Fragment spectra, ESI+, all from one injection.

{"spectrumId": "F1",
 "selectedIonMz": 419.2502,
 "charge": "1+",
 "ms2": [[86.0958, 16.46, "C5H12N+"], [128.1052, 5.33, "C7H14NO+"], [132.1005, 15.26, "C6H14NO2+"], [133.1006, 1.79], [173.1277, 100.00, "C8H17N2O2+"], [174.1302, 9.94], [201.1229, 11.04, "C9H17N2O3+"], [219.1332, 17.13, "C9H19N2O4+"], [255.0643, 2.21], [288.1579, 2.49]]}
Call: C18H35N4O7+; most likely C18H34N4O7 as [M+H]+. No structure assigned. Likely class: Polypeptides. Eluted at 217 s.
Possible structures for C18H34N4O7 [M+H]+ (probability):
CC(C)CC(NC(=O)C(CO)NC(=O)C(CC(C)C)NC(=O)C(N)CO)C(=O)O (in silico) (0.04)
CCC(C)C(NC(=O)C(N)CO)C(=O)NC(CO)C(=O)NC(CC(C)C)C(=O)O (in silico) (0.03)
CCC(C)C(NC(=O)C(CO)NC(=O)C(NC(=O)C(N)CO)C(C)CC)C(=O)O (in silico) (0.03)
other (0.90)

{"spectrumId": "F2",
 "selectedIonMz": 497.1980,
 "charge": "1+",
 "ms2": [[229.1175, 19.90, "C13H18NaO2+"], [245.0614, 14.90], [267.1155, 6.56], [287.0351, 8.90], [289.0512, 100.00], [290.0553, 11.10], [451.1936, 19.38, "C21H32NaO9+ (CH2O2 lost)"], [453.2075, 11.24, "C21H34NaO9+ (CO2 lost)"], [495.1813, 47.36], [497.2010, 20.92, "precursor"]]}
Call: C22H34NaO11+; most likely C22H34O11 as [M+Na]+. No structure assigned. Eluted at 218 s.

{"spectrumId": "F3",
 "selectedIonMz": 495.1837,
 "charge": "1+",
 "ms2": [[209.0747, 9.67, "C9H14NaO4+"], [227.0526, 10.53], [229.1199, 21.06], [243.0464, 9.87], [245.0604, 19.07], [289.0530, 100.00], [290.0567, 12.98], [451.1930, 13.05, "C21H32NaO9+ (CO2 lost)"], [453.2072, 12.59], [495.1818, 43.43, "precursor"]]}
Call: C22H32NaO11+; most likely C22H32O11 as [M+Na]+. No structure assigned. Eluted at 220 s.

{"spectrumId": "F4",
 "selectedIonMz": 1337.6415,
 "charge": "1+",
 "ms2": [[127.0378, 30.40, "C6H7O3+"], [145.0482, 43.68, "C6H9O4+"], [147.0635, 49.19, "C6H11O4+"], [163.0592, 48.63, "C6H11O5+"], [231.0488, 60.64, "C9H11O7+"], [249.0594, 100.00, "C9H13O8+"], [393.1020, 29.86, "C15H21O12+"], [407.3671, 37.84, "C30H47+"], [411.1135, 52.83], [425.3775, 44.78, "C30H49O+"]]}
Call: Composition C63H101O30+; not identified further. Likely class: Prenol lipids. Eluted at 277 s.

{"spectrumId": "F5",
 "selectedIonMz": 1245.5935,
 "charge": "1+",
 "ms2": [[127.0374, 7.28], [145.0488, 60.94, "C6H9O4+"], [147.0646, 8.95, "C6H11O4+"], [189.1629, 9.58, "C14H21+"], [203.1793, 7.64, "C15H23+"], [437.3413, 100.00], [438.3458, 34.64], [439.3499, 7.06], [581.3855, 23.75], [582.3832, 9.26]]}
Call: Composition C58H94NaO27+; not identified further. Another ion of the same compound would help confirm this. Eluted at 291 s.

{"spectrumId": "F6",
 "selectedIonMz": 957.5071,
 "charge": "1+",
 "ms2": [[147.0641, 11.71, "C6H11O4+"], [421.3473, 13.54], [437.3422, 18.13], [439.3561, 27.20, "C30H47O2+"], [455.3517, 100.00, "C30H47O3+"], [456.3557, 36.13], [457.3627, 12.99, "C30H49O3+"], [473.3625, 31.98, "C30H49O4+"], [474.3685, 11.65], [631.3857, 9.84]]}
Call: C48H77O19+; most likely C48H76O19 as [M+H]+. No structure assigned. Eluted at 310 s.

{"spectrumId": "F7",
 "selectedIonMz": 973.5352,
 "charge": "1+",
 "ms2": [[129.0533, 11.25, "C6H9O3+"], [233.1889, 9.97, "C16H25O+"], [381.3135, 11.76, "C27H41O+"], [421.3467, 75.05], [422.3499, 26.95], [439.3565, 100.00, "C30H47O2+"], [440.3607, 29.52], [471.3822, 12.31, "C31H51O3+"], [597.3788, 10.05], [615.3882, 15.78]]}
Call: C49H81O19+; most likely C49H80O19 as [M+H]+. No structure assigned. Eluted at 330 s.

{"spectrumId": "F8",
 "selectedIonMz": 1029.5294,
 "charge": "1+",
 "ms2": [[147.0637, 7.45, "C6H11O4+"], [177.1635, 6.41, "C13H21+"], [203.1779, 10.53, "C15H23+"], [217.1935, 8.69, "C16H25+"], [365.3211, 6.29, "C27H41+"], [405.3504, 23.19], [406.3540, 8.00], [423.3618, 100.00, "C30H47O+"], [424.3655, 36.23], [581.3844, 7.15]]}
Call: [M+H]+ of C51H80O21: Pisumsaponin I, CC1OC(OC2C(OC3C(OC4CCC5(C)C(CCC6(C)C5CC=C5C7CC(C)(C)CC(OC(=O)CC(=O)O)C7(C)CCC56C)C4(C)CO)OC(C(=O)O)C(O)C3O)OC(CO)C(O)C2O)C(O)C(O)C1O, or an isomer much like it. Likely class: Prenol lipids. Eluted at 338 s.
Possible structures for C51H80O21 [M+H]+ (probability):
3-(4'O-Malonyl)Rha(1-2)Gal(1-2)GluA-Soyasaponenol B( NMR), CC1OC(OC2C(OC3C(OC4CCC5(C)C(CCC6(C)C5CC=C5C7CC(C)(C)CC(O)C7(C)CCC56C)C4(C)CO)OC(C(=O)O)C(O)C3O)OC(CO)C(O)C2O)C(O)C(O)C1OC(=O)CC(=O)O (0.30)
Pisumsaponin I, CC1OC(OC2C(OC3C(OC4CCC5(C)C(CCC6(C)C5CC=C5C7CC(C)(C)CC(OC(=O)CC(=O)O)C7(C)CCC56C)C4(C)CO)OC(C(=O)O)C(O)C3O)OC(CO)C(O)C2O)C(O)C(O)C1O (0.15)
other (0.55)

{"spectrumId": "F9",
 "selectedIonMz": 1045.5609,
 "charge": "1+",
 "ms2": [[141.0173, 6.85, "C6H5O4+"], [203.1781, 8.39, "C15H23+"], [217.1956, 11.52, "C16H25+"], [405.3493, 23.36, "C30H45+"], [406.3528, 7.01], [423.3617, 100.00, "C30H47O+"], [424.3660, 33.81], [425.3684, 6.13], [581.3835, 8.47], [599.3930, 11.90]]}
Call: C52H85O21+; most likely C52H84O21 as [M+H]+. No structure assigned. Eluted at 346 s.
Possible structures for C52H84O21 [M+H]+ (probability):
CC1OC(OC2C(OC3C(OC4CCC5(C)C(CCC6(C)C5CC=C5C7CC(C)(C)CC(OC8OCC(O)C(O)C8O)C7(C)CCC56C)C4(C)CO)OC(C(=O)O)C(O)C3O)OCC(O)C2O)C(O)C(O)C1O (0.18)
other (0.82)

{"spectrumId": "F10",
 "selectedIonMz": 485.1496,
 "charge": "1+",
 "ms2": [[85.0273, 56.79, "C4H5O2+"], [91.0384, 14.70, "C3H7O3+"], [127.0390, 16.97, "C6H7O3+"], [129.0524, 25.37, "C6H9O3+"], [141.0168, 100.00, "C6H5O4+"], [145.0492, 32.69, "C6H9O4+"], [147.0645, 15.52, "C6H11O4+"], [163.0608, 26.44], [181.0810, 13.18], [237.1085, 19.49, "C13H17O4+"]]}
Call: Composition C18H29O15+; not identified further. Likely class: Organooxygen compounds. Eluted at 358 s.

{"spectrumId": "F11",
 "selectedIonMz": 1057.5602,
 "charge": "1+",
 "ms2": [[141.0177, 9.36, "C6H5O4+"], [147.0625, 10.16, "C6H11O4+"], [189.1631, 8.98, "C14H21+"], [203.1779, 7.37, "C15H23+"], [405.3510, 20.95], [406.3547, 8.70], [423.3617, 100.00, "C30H47O+"], [424.3653, 40.82], [425.3706, 9.03], [599.3919, 9.12]]}
Call: Composition C53H85O21+; not identified further. Eluted at 385 s.

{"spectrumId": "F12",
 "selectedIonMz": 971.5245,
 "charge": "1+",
 "ms2": [[141.0186, 14.49, "C6H5O4+"], [147.0632, 13.50, "C6H11O4+"], [159.0303, 11.23], [203.1805, 13.50], [405.3492, 22.42, "C30H45+"], [423.3607, 100.00, "C30H47O+"], [424.3665, 28.78], [469.3654, 21.31, "C31H49O3+"], [470.3685, 12.72], [581.3840, 11.10]]}
Call: C49H79O19+; most likely C49H78O19 as [M+H]+. No structure assigned. Eluted at 386 s.

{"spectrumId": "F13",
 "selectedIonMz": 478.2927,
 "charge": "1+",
 "ms2": [[95.0839, 13.18, "C7H11+"], [107.0857, 7.37, "C8H11+"], [121.0999, 8.51, "C9H13+"], [123.0396, 10.97], [133.1003, 8.94, "C10H13+"], [237.1080, 7.63, "C13H17O4+"], [306.2777, 11.32, "C20H36NO+"], [337.2730, 100.00, "C21H37O3+"], [338.2766, 35.84], [339.2733, 7.92]]}
Call: Lipid: LPE 18:2 (C23H44NO7P, [M+H]+). Eluted at 400 s.

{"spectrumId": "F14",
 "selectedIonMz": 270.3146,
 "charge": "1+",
 "ms2": [[102.1264, 3.27, "C6H16N+"], [109.0991, 0.56], [123.0798, 1.46], [123.1173, 0.63], [125.0946, 0.55], [129.0693, 0.53], [184.2048, 3.49, "C12H26N+ (C6H14 lost)"], [186.2206, 31.62, "C12H28N+ (C6H12 lost)"], [187.2241, 4.11], [270.3151, 100.00, "precursor"]]}
Call: Composition C18H40N+; not identified further. Likely class: Organonitrogen compounds. Eluted at 403 s.

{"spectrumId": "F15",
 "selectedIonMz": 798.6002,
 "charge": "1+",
 "ms2": [[146.9817, 5.90, "C4H4O4P+"], [184.0721, 100.00], [185.0747, 5.69], [195.0002, 4.87], [613.5206, 4.21], [657.5814, 57.76, "C43H77O4+"], [658.5854, 28.00], [659.5877, 6.51], [737.5084, 4.43], [796.5802, 6.89]]}
Call: Composition C45H85NO8P+; not identified further. Likely class: Glycerophospholipids. Eluted at 548 s.

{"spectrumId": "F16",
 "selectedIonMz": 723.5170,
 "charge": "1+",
 "ms2": [[95.0841, 7.54, "C7H11+"], [109.0993, 5.87, "C8H13+"], [137.0558, 5.40], [209.0758, 5.88], [239.2369, 12.63, "C16H31O+"], [313.2738, 12.73, "C19H37O3+"], [551.5029, 100.00, "C35H67O4+"], [552.5083, 46.41], [553.5089, 9.44], [627.4562, 11.16, "C32H68O9P+ (C6H8O lost)"]]}
Call: C38H76O10P+; most likely C38H75O10P as [M+H]+. No structure assigned. Likely class: Glycerophospholipids. Eluted at 576 s.

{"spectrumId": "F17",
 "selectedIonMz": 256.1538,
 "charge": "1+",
 "ms2": [[95.0848, 15.67, "C7H11+"], [97.0637, 9.06, "C6H9O+"], [99.0432, 9.39, "C5H7O2+"], [109.1001, 18.02, "C8H13+"], [122.0712, 7.39], [123.0792, 12.44, "C8H11O+"], [137.0955, 100.00, "C9H13O+"], [139.0744, 23.39, "C8H11O2+"], [179.1063, 15.81, "C11H15O2+ (C2H7NO2 lost)"], [256.1530, 7.45, "precursor"]]}
Call: Composition C13H22NO4+; not identified further. Eluted at 659 s.

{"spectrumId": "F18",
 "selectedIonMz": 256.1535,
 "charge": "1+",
 "ms2": [[95.0854, 9.74, "C7H11+"], [97.0635, 11.49, "C6H9O+"], [109.0644, 11.60, "C7H9O+"], [109.0993, 26.78, "C8H13+"], [122.0714, 10.06], [123.0797, 22.19, "C8H11O+"], [137.0947, 100.00, "C9H13O+"], [138.0967, 12.38], [139.0747, 33.40, "C8H11O2+"], [179.1061, 24.30, "C11H15O2+ (C2H7NO2 lost)"]]}
Call: Composition C13H22NO4+; not identified further. Eluted at 705 s.

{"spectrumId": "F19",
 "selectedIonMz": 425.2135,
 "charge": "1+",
 "ms2": [[123.0405, 65.87], [179.0663, 54.49, "C8H12NaO3+"], [181.0818, 36.60, "C8H14NaO3+"], [193.0817, 32.96, "C9H14NaO3+"], [195.0991, 36.23], [209.0769, 45.09], [223.0928, 47.53], [237.1082, 100.00], [295.1509, 45.09], [425.2157, 43.92, "precursor"]]}
Call: C20H34NaO8+; most likely C20H34O8 as [M+Na]+. No structure assigned. Eluted at 761 s.

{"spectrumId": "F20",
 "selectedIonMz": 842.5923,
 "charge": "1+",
 "ms2": [[95.0849, 2.96], [109.0994, 2.27], [261.2213, 2.44], [335.2578, 3.75], [348.2528, 5.52, "C21H34NO3+"], [397.3675, 4.72], [657.5821, 100.00], [658.5852, 48.49], [659.5894, 13.11], [660.5938, 2.32]]}
Call: phosphatidylserine; PS 40:3; C46H84NO10P; [M+H]+. Eluted at 788 s.

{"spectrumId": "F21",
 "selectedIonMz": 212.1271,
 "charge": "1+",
 "ms2": [[91.0528, 21.20, "C7H7+"], [93.0690, 22.22, "C7H9+"], [96.0798, 42.82, "C6H10N+"], [97.0639, 19.97, "C6H9O+"], [110.0957, 100.00, "C7H12N+"], [111.0789, 40.11, "C7H11O+"], [112.0752, 34.47, "C6H10NO+"], [113.0584, 17.21, "C6H9O2+ (C5H9NO lost)"], [137.0946, 34.81, "C9H13O+ (C2H5NO2 lost)"], [152.1063, 30.32, "C9H14NO+ (C2H4O2 lost)"]]}
Call: Composition C11H18NO3+; not identified further. Eluted at 790 s.

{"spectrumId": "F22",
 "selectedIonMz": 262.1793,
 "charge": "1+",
 "ms2": [[123.0432, 8.42], [147.0797, 11.71, "C10H11O+"], [149.0591, 11.11, "C9H9O2+"], [161.0943, 22.23, "C11H13O+"], [164.1053, 19.65, "C10H14NO+ (C6H10O lost)"], [189.0896, 18.48, "C12H13O2+ (C4H11N lost)"], [206.1188, 14.20], [220.1697, 8.50, "C14H22NO+ (C2H2O lost)"], [245.1516, 9.03, "C16H21O2+ (NH3 lost)"], [262.1790, 100.00, "precursor"]]}
Call: Composition C16H24NO2+; not identified further. Eluted at 791 s.

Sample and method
Source given for the study: food metagenome
MS platform: maXis
Method: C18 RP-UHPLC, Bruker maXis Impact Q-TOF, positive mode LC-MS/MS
Extract: ethanol
Material: food and beverage
Project: Global Foodomics dataset 3500
